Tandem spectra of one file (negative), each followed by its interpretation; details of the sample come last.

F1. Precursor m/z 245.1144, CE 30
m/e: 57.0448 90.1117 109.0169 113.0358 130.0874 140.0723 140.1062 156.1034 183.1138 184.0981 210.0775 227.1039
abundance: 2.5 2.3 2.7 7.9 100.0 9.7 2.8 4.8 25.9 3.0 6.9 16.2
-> Likely formula C10H18N2O5 ([M-H]-, ion C10H17N2O5-). Likely class: Carboxylic acids and derivatives. Observed at 2.6 min.
Assigned peaks: 227.1039 C10H15N2O4- | 210.0775 C10H12NO4- | 183.1138 C9H15N2O2- | 156.1034 C8H14NO2- | 140.0723 C7H10NO2- | 130.0874 C6H12NO2- | 113.0358 C4H5N2O2-
Candidates for C10H18N2O5 [M-H]-, with the chance of each: aspartylleucine, CC(C)CC(NC(=O)C(N)CC(=O)O)C(=O)O (0.16) | Asp-Ile, CCC(C)C(NC(=O)C(N)CC(=O)O)C(=O)O (0.14) | other (0.70)

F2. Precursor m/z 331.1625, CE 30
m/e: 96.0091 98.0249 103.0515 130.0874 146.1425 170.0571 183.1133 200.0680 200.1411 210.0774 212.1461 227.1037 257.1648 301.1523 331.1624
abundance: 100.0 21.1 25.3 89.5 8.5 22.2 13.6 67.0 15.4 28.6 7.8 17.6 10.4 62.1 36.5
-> Likely formula C13H24N4O6 ([M-H]-, ion C13H23N4O6-). Likely class: Carboxylic acids and derivatives. Observed at 2.6 min.
Assigned peaks: 331.1624 precursor | 301.1523 C12H21N4O5- | 227.1037 C10H15N2O4- | 210.0774 C10H12NO4- | 200.1411 C9H18N3O2- | 200.0680 C7H10N3O4- | 183.1133 C9H15N2O2- | 170.0571 C6H8N3O3- | 130.0874 C6H12NO2- | 103.0515 C3H7N2O2- | 98.0249 C4H4NO2- | 96.0091 C4H2NO2-
Candidates for C13H24N4O6 [M-H]-, with the chance of each: Ser-Asn-Ile, CCC(C)C(NC(=O)C(CC(N)=O)NC(=O)C(N)CO)C(=O)O (0.16) | Ser-Asn-Leu, CC(C)CC(NC(=O)C(CC(N)=O)NC(=O)C(N)CO)C(=O)O (0.10) | other (0.74)

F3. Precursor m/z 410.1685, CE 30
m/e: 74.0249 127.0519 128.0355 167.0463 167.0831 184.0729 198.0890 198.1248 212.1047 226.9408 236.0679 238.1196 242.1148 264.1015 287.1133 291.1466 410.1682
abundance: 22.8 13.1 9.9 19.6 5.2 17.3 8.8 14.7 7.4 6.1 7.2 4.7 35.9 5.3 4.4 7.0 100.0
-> Likely formula C17H25N5O7 ([M-H]-, ion C17H24N5O7-). Likely class: Polypeptides. Observed at 2.6 min.
Assigned peaks: 410.1682 precursor | 291.1466 C14H19N4O3- | 287.1133 C13H19O7- | 264.1015 C15H12N4O-• | 242.1148 C10H16N3O4- | 238.1196 C11H16N3O3- | 236.0679 C10H10N3O4- | 212.1047 C9H14N3O3- | 198.1248 C9H16N3O2- | 198.0890 C8H12N3O3- | 184.0729 C7H10N3O3- | 167.0831 C8H11N2O2- | 167.0463 C7H7N2O3- | 128.0355 C5H6NO3- | 127.0519 C5H7N2O2- | 74.0249 C2H4NO2-
Candidates for C17H25N5O7 [M-H]-, with the chance of each: CC(NC(=O)C1CCCN1C(=O)CNC(=O)C1CCC(=O)N1)C(=O)NCC(=O)O (in silico) (0.19) | other (0.81)

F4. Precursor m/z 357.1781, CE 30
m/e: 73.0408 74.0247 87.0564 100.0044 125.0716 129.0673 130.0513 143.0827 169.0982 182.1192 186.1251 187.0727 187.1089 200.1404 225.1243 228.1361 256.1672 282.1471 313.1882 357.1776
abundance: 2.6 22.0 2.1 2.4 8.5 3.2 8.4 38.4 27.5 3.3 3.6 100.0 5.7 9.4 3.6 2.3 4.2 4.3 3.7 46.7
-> The ion is C15H25N4O6-. Likely class: Carboxylic acids and derivatives. Observed at 2.6 min.
Assigned peaks: 357.1776 precursor | 256.1672 C12H22N3O3- | 200.1404 C9H18N3O2- | 187.1089 C8H15N2O3- | 187.0727 C7H11N2O4- | 169.0982 C8H13N2O2- | 143.0827 C6H11N2O2- | 130.0513 C5H8NO3- | 125.0716 C6H9N2O- | 74.0247 C2H4NO2-

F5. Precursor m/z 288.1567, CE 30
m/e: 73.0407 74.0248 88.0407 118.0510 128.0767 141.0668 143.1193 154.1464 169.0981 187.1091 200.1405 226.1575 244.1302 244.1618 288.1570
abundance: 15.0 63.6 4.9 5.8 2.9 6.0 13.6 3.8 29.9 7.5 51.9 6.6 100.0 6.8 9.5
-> Likely formula C12H23N3O5 ([M-H]-, ion C12H22N3O5-). Observed at 2.7 min.
Assigned peaks: 288.1570 precursor | 244.1302 C10H18N3O4- | 200.1405 C9H18N3O2- | 187.1091 C8H15N2O3- | 169.0981 C8H13N2O2- | 143.1193 C7H15N2O- | 141.0668 C6H9N2O2- | 118.0510 C4H8NO3- | 88.0407 C3H6NO2- | 74.0248 C2H4NO2- | 73.0407 C2H5N2O-
Candidates for C12H23N3O5 [M-H]-, with the chance of each: Gly-Ile-Thr, CCC(C)C(NC(=O)CN)C(=O)NC(C(=O)O)C(C)O (0.09) | Leu-Gly-Thr, CC(C)CC(N)C(=O)NCC(=O)NC(C(=O)O)C(C)O (0.05) | Gly-Leu-Thr, CC(C)CC(NC(=O)CN)C(=O)NC(C(=O)O)C(C)O (0.03) | other (0.83)

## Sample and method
Sample origin: Lacticaseibacillus casei
Acquired on: Thermo Orbitrap Exploris 120
Medium: MRS
Method: negative ion mode, reversed phase
Dose: 1.5 mM
Treatment: hydrogen peroxide oxidative stress
Material: bacterial cells
Genotype: evolved strain
Time: 2 hours
Study: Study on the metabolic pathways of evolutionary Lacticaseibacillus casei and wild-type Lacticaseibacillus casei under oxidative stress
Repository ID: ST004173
